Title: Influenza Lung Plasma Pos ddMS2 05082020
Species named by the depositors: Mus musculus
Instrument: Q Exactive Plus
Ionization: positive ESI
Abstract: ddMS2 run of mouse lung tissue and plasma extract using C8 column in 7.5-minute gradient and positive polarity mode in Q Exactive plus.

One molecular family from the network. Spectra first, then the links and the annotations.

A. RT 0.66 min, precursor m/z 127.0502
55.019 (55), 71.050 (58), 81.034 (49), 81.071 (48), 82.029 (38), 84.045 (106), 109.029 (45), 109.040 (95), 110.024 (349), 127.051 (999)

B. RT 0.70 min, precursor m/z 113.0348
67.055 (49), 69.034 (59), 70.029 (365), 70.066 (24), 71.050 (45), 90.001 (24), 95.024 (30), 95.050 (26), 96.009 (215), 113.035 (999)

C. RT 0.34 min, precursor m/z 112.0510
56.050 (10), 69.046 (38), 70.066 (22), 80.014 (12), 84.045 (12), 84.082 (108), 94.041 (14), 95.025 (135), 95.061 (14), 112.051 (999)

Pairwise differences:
A - B: 14.015 (+CH2)
B - C: 0.984 (+O -HN)

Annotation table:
A: C5H6N2O2, [M+H]+: Thymine or an isomer (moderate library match). Cc1cnc(O)nc1O. Class: Diazines.
B: C4H4N2O2, [M+H]+: Uracil or an isomer (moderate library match). O=c1cc[nH]c(=O)[nH]1. Class: Diazines.
C: The ion is C4H6N3O+. Likely class: Diazines.
